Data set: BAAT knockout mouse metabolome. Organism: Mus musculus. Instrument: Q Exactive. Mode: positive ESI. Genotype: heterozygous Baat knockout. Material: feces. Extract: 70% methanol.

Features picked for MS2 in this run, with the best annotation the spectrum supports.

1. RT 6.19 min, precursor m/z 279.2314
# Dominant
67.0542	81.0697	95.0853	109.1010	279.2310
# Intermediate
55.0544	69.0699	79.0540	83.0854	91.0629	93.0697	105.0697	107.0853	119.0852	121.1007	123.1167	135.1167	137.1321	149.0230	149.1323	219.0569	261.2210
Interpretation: Fragment formulas: 261.2210 C18H29O+, 109.1010 C8H13+, 95.0853 C7H11+, 81.0697 C6H9+, 79.0540 C6H7+, 67.0542 C5H7+. The ion is C18H31O2+. Likely class: Fatty Acyls.

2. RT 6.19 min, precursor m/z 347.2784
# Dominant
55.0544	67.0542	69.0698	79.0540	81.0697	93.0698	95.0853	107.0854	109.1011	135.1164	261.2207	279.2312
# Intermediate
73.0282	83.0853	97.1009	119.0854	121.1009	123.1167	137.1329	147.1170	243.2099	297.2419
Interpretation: Main product ions: 279.2312 C18H31O2+, 95.0853 C7H11+, 81.0697 C6H9+, 67.0542 C5H7+. Ion C19H39O5+, likely [M+H]+ of C19H38O5; structure open.
Chance of each structure for C19H38O5 [M+H]+: methyl (9S,12S,13S)-9,12,13-trihydroxyoctadecanoate, CCCCCC(O)C(O)CCC(O)CCCCCCCC(=O)OC, p=0.30 | methyl 9,10,13-trihydroxyoctadecanoate, CCCCCC(O)CCC(O)C(O)CCCCCCCC(=O)OC, p=0.05 | methyl 9,10,12-trihydroxyoctadecanoate, CCCCCCC(O)CC(O)C(O)CCCCCCCC(=O)OC, p=0.03 | CCCCCC(O)C(O)CC(O)CCCCCCCCC(=O)OC (in silico), p=0.03 | something else, p=0.59

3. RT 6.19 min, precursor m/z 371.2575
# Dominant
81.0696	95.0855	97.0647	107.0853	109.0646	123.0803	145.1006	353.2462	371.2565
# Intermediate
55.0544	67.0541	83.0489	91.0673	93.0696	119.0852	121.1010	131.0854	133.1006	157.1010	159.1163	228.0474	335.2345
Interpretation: The ion is C24H35O3+. Likely class: Steroids and steroid derivatives.

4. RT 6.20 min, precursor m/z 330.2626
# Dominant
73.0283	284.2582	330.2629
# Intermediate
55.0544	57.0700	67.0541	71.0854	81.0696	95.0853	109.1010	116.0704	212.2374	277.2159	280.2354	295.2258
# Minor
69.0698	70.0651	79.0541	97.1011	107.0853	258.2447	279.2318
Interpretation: Fragments: 284.2582 C17H34NO2+, 81.0696 C6H9+, 73.0283 C3H5O2+. The ion is C18H36NO4+.

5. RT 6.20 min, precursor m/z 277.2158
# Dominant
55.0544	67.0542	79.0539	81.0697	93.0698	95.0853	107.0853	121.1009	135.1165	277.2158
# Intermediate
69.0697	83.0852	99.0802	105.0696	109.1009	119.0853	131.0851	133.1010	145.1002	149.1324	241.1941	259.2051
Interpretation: Fragments: 93.0698 C7H9+, 79.0539 C6H7+. The ion is C18H29O2+.

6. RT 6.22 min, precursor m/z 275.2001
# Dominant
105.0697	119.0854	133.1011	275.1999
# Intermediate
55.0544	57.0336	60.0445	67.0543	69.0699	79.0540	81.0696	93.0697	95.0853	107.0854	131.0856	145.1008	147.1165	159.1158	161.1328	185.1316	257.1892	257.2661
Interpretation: Peaks explained: 147.1165 C11H15+, 133.1011 C10H13+, 119.0854 C9H11+, 105.0697 C8H9+. The ion is C18H27O2+. Likely class: Fatty Acyls.

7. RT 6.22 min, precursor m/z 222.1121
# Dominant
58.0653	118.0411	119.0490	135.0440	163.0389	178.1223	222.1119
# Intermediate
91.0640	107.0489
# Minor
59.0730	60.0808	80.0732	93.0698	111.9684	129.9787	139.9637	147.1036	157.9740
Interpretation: The ion is C12H16NO3+.

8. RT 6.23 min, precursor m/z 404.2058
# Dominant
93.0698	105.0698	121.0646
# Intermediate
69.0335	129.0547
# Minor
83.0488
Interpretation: Main product ions: 121.0646 C8H9O+, 105.0698 C8H9+. Ion C22H30NO6+, likely [M+NH4]+ of C22H26O6; structure open.
Chance of each structure for C22H26O6 [M+NH4]+: Cc1ccc(C2OC3COC(c4ccc(C)cc4)OC3C(C(O)CO)O2)cc1, p=0.47 | Cc1ccc(C2OCC(C(O)C(O)C3COC(c4ccc(C)cc4)O3)O2)cc1, p=0.09 | Cc1ccccc1C1OC2COC(c3ccccc3C)OC2C(C(O)CO)O1, p=0.04 | Cc1ccc(C2OCC(C3OC(c4ccc(C)cc4)OC3C(O)CO)O2)cc1, p=0.03 | something else, p=0.37

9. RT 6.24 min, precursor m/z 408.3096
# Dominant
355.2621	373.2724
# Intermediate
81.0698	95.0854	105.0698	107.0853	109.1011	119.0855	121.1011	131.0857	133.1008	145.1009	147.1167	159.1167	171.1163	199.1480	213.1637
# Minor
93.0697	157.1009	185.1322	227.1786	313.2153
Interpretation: Main product ions: 373.2724 C24H37O3+, 355.2621 C24H35O2+. The ion is C24H42NO4+.
Chance of each structure for C24H38O4 [M+NH4]+: Apocholic acid, CC(CCC(=O)O)C1CCC2=C3CCC4CC(O)CCC4(C)C3CC(O)C21C, p=0.37 | 7alpha-hydroxy-3-oxo-5beta-cholan-24-oate, CC(CCC(=O)O)C1CCC2C3C(O)CC4CC(=O)CCC4(C)C3CCC12C, p=0.07 | something else, p=0.56

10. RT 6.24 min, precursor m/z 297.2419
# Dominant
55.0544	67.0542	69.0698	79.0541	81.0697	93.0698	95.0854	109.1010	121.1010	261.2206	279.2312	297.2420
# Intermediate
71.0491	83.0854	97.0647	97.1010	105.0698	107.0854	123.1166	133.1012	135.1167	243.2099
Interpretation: Fragments: 279.2312 C18H31O2+, 95.0854 C7H11+, 81.0697 C6H9+, 67.0542 C5H7+. The ion is C18H33O3+.

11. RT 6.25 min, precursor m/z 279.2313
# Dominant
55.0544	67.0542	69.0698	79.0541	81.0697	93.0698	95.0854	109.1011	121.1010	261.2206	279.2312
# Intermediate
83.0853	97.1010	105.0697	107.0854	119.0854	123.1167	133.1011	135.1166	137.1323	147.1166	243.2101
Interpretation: Peaks explained: 95.0854 C7H11+, 81.0697 C6H9+, 67.0542 C5H7+. The ion is C18H31O2+.

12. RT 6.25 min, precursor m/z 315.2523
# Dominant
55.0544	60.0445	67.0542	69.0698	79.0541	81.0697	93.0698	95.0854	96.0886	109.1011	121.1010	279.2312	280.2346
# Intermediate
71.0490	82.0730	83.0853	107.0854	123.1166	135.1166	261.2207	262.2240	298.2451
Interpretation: Peaks explained: 95.0854 C7H11+, 81.0697 C6H9+. The ion is C18H35O4+.
